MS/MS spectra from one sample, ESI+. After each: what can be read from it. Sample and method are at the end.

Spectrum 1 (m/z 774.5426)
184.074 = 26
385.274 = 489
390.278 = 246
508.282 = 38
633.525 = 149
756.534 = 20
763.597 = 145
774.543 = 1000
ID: Ion formula C45H77NO7P+; adduct and structure open. Likely class: Glycerophospholipids. RT = 396 s.
Peak assignments: 184.074 = C5H15NO4P+ | 385.274 = C25H37O3+ | 508.282 = C27H43NO6P+ | 633.525 = C43H69O3+ | 756.534 = C45H75NO6P+ (loss of H2O) | 774.543 = C45H77NO7P+ precursor

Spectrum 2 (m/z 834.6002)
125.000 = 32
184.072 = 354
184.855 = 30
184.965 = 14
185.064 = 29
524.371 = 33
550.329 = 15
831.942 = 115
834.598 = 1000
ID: Lipid: PC 40:6 (C48H84NO8P, [M+H]+). Sum composition; the individual chains are not resolved. RT = 398 s.
Peak assignments: 125.000 = C2H6O4P+ | 184.072 = C5H15NO4P+ | 550.329 = C30H49NO6P+ | 834.598 = C48H85NO8P+ precursor

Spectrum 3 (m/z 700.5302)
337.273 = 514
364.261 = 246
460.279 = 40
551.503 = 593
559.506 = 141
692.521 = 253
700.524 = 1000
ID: Likely formula C39H74NO7P ([M+H]+, ion C39H75NO7P+). Likely class: Glycerophospholipids. RT = 399 s.
Peak assignments: 337.273 = C21H37O3+ | 364.261 = C18H39NO4P+ | 551.503 = C35H67O4+ | 559.506 = C37H67O3+ | 700.524 = C39H75NO7P+ precursor

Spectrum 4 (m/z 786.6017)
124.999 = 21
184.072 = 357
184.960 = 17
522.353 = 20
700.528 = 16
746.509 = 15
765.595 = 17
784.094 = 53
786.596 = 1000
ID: [M+H]+ of PC 36:2, C44H84NO8P (rule-based lipid annotation). Sum composition; the individual chains are not resolved. RT = 400 s.
Peak assignments: 124.999 = C2H6O4P+ | 184.072 = C5H15NO4P+ | 522.353 = C26H53NO7P+ | 700.528 = C39H75NO7P+ (loss of C5H10O) | 786.596 = C44H85NO8P+ precursor

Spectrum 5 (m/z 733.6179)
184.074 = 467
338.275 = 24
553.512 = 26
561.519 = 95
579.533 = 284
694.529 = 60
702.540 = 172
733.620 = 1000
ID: Lipid: SM 36:0;O2 (C41H85N2O6P, [M+H]+). RT = 402 s.
Peak assignments: 184.074 = C5H15NO4P+ | 733.620 = C41H86N2O6P+ precursor

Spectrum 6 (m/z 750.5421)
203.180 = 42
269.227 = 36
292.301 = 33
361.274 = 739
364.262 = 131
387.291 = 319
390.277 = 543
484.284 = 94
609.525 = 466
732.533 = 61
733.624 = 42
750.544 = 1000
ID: Ion formula C43H77NO7P+; adduct and structure open. Likely class: Glycerophospholipids. RT = 402 s.
Peak assignments: 203.180 = C15H23+ | 269.227 = C20H29+ | 292.301 = C20H38N+ | 361.274 = C23H37O3+ | 387.291 = C25H39O3+ | 484.284 = C25H43NO6P+ | 609.525 = C41H69O3+ | 732.533 = C43H75NO6P+ (loss of H2O) | 750.544 = C43H77NO7P+ precursor

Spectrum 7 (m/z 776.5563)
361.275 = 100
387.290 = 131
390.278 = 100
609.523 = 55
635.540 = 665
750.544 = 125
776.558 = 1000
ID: Likely formula C45H78NO7P ([M+H]+, ion C45H79NO7P+). Likely class: Glycerophospholipids. RT = 403 s.
Peak assignments: 361.275 = C23H37O3+ | 387.290 = C25H39O3+ | 635.540 = C43H71O3+ | 750.544 = C43H77NO7P+ (loss of C2H2) | 776.558 = C45H79NO7P+ precursor

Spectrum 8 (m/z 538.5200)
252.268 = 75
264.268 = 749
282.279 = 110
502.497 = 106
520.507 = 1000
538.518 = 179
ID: Level 3: Cer 18:1;O2/16:0 | C34H67NO3 | [M+H]+. RT = 404 s.
Peak assignments: 252.268 = C17H34N+ | 264.268 = C18H34N+ | 282.279 = C18H36NO+ | 502.497 = C34H64NO+ (loss of 2 H2O) | 520.507 = C34H66NO2+ (loss of H2O) | 538.518 = C34H68NO3+ precursor

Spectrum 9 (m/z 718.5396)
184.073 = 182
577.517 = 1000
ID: Ion formula C39H77NO8P+; adduct and structure open. Likely class: Glycerophospholipids. RT = 405 s.
Peak assignments: 184.073 = C5H15NO4P+ | 577.517 = C37H69O4+

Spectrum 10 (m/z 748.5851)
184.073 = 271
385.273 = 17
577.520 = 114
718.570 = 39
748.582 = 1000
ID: Lipid: PC 33:0 (C41H82NO8P, [M+H]+). Only the total of carbons and double bonds is known. RT = 405 s.
Peak assignments: 184.073 = C5H15NO4P+ | 577.520 = C37H69O4+ | 718.570 = C40H81NO7P+ (loss of CH2O) | 748.582 = C41H83NO8P+ precursor

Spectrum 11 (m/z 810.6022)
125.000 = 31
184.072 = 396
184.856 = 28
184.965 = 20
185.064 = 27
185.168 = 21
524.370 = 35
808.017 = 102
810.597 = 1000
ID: PC 38:4, C46H84NO8P, [M+H]+; phosphatidylcholine by its class-specific fragments. Only the total of carbons and double bonds is known. RT = 406 s.
Peak assignments: 125.000 = C2H6O4P+ | 184.072 = C5H15NO4P+ | 524.370 = C26H55NO7P+ | 810.597 = C46H85NO8P+ precursor

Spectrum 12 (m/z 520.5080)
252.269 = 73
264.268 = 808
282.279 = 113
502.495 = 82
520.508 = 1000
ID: Ion formula C34H66NO2+; adduct and structure open. Likely class: Sphingolipids. RT = 407 s.
Peak assignments: 252.269 = C17H34N+ | 264.268 = C18H34N+ | 282.279 = C18H36NO+ | 502.495 = C34H64NO+ (loss of H2O) | 520.508 = C34H66NO2+ precursor

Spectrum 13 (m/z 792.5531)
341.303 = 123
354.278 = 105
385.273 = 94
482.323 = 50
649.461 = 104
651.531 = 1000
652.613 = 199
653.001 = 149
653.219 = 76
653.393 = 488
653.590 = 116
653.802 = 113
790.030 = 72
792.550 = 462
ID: Lipid: PE 40:6 (C45H78NO8P, [M+H]+). RT = 407 s.
Peak assignments: 341.303 = C21H41O3+ | 649.461 = C38H66O6P+ | 653.590 = C44H77O3+ | 792.550 = C45H79NO8P+ precursor

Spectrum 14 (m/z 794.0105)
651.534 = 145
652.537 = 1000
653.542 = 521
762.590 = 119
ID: Unassigned. RT = 410 s

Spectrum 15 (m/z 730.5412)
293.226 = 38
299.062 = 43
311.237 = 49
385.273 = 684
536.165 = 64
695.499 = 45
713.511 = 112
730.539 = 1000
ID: DG 22:6_22:6, C47H68O5, [M+NH4]+; diacylglycerol by its class-specific fragments. Chain lengths come from the fragments; sn-positions and double-bond positions are open. RT = 413 s.
Peak assignments: 293.226 = C22H29+ | 311.237 = C22H31O+ | 385.273 = C25H37O3+ | 695.499 = C47H67O4+ (loss of H2O + NH3) | 713.511 = C47H69O5+ (loss of NH3) | 730.539 = C47H72NO5+ precursor

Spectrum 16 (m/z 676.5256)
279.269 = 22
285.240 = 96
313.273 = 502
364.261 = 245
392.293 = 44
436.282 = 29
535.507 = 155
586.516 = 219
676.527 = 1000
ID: C37H74NO7P, [M+H]+: PE O-32:1 or an isomer (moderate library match). (ether phosphatidylethanolamine). RT = 420 s.
Peak assignments: 313.273 = C19H37O3+ | 392.293 = C20H43NO4P+ | 676.527 = C37H75NO7P+ precursor

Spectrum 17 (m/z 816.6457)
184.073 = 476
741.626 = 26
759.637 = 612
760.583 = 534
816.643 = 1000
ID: PC 38:1, C46H90NO8P, [M+H]+; phosphatidylcholine by its class-specific fragments. Only the total of carbons and double bonds is known. RT = 422 s.
Peak assignments: 184.073 = C5H15NO4P+ | 760.583 = C42H83NO8P+ (loss of C4H8) | 816.643 = C46H91NO8P+ precursor

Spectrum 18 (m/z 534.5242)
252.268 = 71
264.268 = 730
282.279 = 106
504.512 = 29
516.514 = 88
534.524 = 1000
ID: Ion formula C35H68NO2+; adduct and structure open. Likely class: Sphingolipids. RT = 422 s.
Peak assignments: 252.268 = C17H34N+ | 264.268 = C18H34N+ | 282.279 = C18H36NO+ | 504.512 = C34H66NO+ (loss of CH2O) | 516.514 = C35H66NO+ (loss of H2O) | 534.524 = C35H68NO2+ precursor

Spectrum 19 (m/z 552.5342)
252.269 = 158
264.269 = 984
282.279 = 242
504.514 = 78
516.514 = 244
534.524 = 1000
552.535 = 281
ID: Head-group and chain ions give ceramide: Cer 18:1;O2/17:0, C35H69NO3, [M+H]+. RT = 422 s.
Peak assignments: 252.269 = C17H34N+ | 264.269 = C18H34N+ | 282.279 = C18H36NO+ | 504.514 = C34H66NO+ (loss of CH4O2) | 516.514 = C35H66NO+ (loss of 2 H2O) | 534.524 = C35H68NO2+ (loss of H2O) | 552.535 = C35H70NO3+ precursor

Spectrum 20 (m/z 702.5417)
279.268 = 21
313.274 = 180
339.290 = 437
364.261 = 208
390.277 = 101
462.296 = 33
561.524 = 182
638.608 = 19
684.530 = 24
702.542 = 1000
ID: Likely formula C39H76NO7P ([M+H]+, ion C39H77NO7P+). RT = 423 s.
Peak assignments: 279.268 = C19H35O+ | 313.274 = C19H37O3+ | 339.290 = C21H39O3+ | 390.277 = C20H41NO4P+ | 462.296 = C23H45NO6P+ | 561.524 = C37H69O3+ | 684.530 = C39H75NO6P+ (loss of H2O) | 702.542 = C39H77NO7P+ precursor

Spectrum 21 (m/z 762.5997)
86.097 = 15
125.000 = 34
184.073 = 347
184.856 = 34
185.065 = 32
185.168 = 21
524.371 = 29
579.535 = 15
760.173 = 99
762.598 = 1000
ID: Level 3: PC 34:0 | C42H84NO8P | [M+H]+. Only the total of carbons and double bonds is known. RT = 423 s.
Peak assignments: 125.000 = C2H6O4P+ | 184.073 = C5H15NO4P+ | 524.371 = C26H55NO7P+ | 579.535 = C37H71O4+ | 762.598 = C42H85NO8P+ precursor

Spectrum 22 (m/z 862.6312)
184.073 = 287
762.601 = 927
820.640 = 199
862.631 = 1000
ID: Likely formula C50H88NO8P ([M+H]+, ion C50H89NO8P+). RT = 424 s.
Peak assignments: 184.073 = C5H15NO4P+ | 862.631 = C50H89NO8P+ precursor

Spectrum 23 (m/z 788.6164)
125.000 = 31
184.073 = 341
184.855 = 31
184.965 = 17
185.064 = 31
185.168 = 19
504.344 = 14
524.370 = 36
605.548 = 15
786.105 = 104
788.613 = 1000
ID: Lipid: PC 36:1 (C44H86NO8P, [M+H]+). Only the total of carbons and double bonds is known. RT = 429 s.
Peak assignments: 125.000 = C2H6O4P+ | 184.073 = C5H15NO4P+ | 504.344 = C26H51NO6P+ | 524.370 = C26H55NO7P+ | 605.548 = C39H73O4+ | 788.613 = C44H87NO8P+ precursor

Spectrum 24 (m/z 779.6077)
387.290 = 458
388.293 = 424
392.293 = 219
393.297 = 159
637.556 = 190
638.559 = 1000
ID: Unassigned. RT = 433 s

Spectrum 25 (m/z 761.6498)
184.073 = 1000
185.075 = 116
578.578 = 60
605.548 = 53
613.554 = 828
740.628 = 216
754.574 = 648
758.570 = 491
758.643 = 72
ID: SM 38:0;O2, C43H89N2O6P, [M+H]+; sphingomyelin by its class-specific fragments. RT = 439 s.
Peak assignments: 184.073 = C5H15NO4P+

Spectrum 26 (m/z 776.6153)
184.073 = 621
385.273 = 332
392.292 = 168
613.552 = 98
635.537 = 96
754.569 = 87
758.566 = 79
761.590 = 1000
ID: PC 35:0, C43H86NO8P, [M+H]+; phosphatidylcholine by its class-specific fragments. RT = 439 s.
Peak assignments: 184.073 = C5H15NO4P+ | 385.273 = C25H37O3+ | 613.552 = C41H73O3+ | 635.537 = C36H76O6P+

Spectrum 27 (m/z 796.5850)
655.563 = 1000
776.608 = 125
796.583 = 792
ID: Lipid: PE 40:4 (C45H82NO8P, [M+H]+). Only the total of carbons and double bonds is known. RT = 439 s.
Peak assignments: 655.563 = C43H75O4+ | 796.583 = C45H83NO8P+ precursor

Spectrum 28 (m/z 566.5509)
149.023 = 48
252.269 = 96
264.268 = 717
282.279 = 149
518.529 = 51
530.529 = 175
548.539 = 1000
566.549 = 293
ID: Head-group and chain ions give ceramide: Cer 18:1;O2/18:0, C36H71NO3, [M+H]+. RT = 440 s.
Peak assignments: 252.269 = C17H34N+ | 264.268 = C18H34N+ | 282.279 = C18H36NO+ | 518.529 = C35H68NO+ (loss of CH4O2) | 530.529 = C36H68NO+ (loss of 2 H2O) | 548.539 = C36H70NO2+ (loss of H2O) | 566.549 = C36H72NO3+ precursor

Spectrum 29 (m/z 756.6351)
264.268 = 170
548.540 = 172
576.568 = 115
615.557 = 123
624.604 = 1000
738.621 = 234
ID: Lipid HexCer 38:1;O2 (C44H85NO8, [M+H]+); chains and positions are not fixed. RT = 440 s.
Peak assignments: 264.268 = C18H34N+ | 548.540 = C36H70NO2+ | 576.568 = C38H74NO2+ | 615.557 = C37H75O6+ | 738.621 = C44H84NO7+ (loss of H2O)

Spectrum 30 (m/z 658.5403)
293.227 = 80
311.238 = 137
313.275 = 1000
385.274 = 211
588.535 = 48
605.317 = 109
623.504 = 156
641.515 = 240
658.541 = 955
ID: DG 16:0_22:6, C41H68O5, [M+NH4]+; diacylglycerol by its class-specific fragments. Double-bond positions are not determined. RT = 443 s.
Peak assignments: 293.227 = C22H29+ | 311.238 = C22H31O+ | 313.275 = C19H37O3+ | 385.274 = C25H37O3+ | 588.535 = C38H70NO3+ (loss of C3H2O2) | 623.504 = C41H67O4+ (loss of H2O + NH3) | 641.515 = C41H69O5+ (loss of NH3) | 658.541 = C41H72NO5+ precursor

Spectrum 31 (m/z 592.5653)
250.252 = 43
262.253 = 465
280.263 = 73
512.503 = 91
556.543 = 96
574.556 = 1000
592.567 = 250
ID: Ion formula C38H74NO3+; adduct and structure open. RT = 451 s.
Peak assignments: 250.252 = C17H32N+ | 262.253 = C18H32N+ | 280.263 = C18H34NO+ | 512.503 = C32H66NO3+ (loss of C6H8) | 556.543 = C38H70NO+ (loss of 2 H2O) | 574.556 = C38H72NO2+ (loss of H2O) | 592.567 = C38H74NO3+ precursor

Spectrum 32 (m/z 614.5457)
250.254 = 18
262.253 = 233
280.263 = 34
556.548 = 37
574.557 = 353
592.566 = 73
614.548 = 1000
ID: Likely formula C38H73NO3 ([M+Na]+, ion C38H73NNaO3+). RT = 451 s.
Peak assignments: 250.254 = C17H32N+ | 262.253 = C18H32N+ | 280.263 = C18H34NO+ | 556.548 = C38H70NO+ (loss of H3NaO2) | 574.557 = C38H72NO2+ (loss of HNaO) | 614.548 = C38H73NNaO3+ precursor

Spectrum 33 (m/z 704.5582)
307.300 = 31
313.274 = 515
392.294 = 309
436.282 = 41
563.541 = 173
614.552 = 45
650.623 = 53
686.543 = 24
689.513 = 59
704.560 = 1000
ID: Ion formula C39H79NO7P+; adduct and structure open. Likely class: Glycerophospholipids. RT = 452 s.
Peak assignments: 307.300 = C21H39O+ | 313.274 = C19H37O3+ | 392.294 = C20H43NO4P+ | 436.282 = C21H43NO6P+ | 563.541 = C37H71O3+ | 686.543 = C39H77NO6P+ (loss of H2O) | 704.560 = C39H79NO7P+ precursor

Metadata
Organism or sample type: Mus musculus
Genotype: Abca1/Abcg1 double knockout, rod specific
Time: 1 year old
Material: retinal tissue
Project: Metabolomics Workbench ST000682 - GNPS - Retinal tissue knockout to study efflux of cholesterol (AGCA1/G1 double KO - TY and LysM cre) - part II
Keywords: Metabolomics Workbench, ST000682, MS analysis
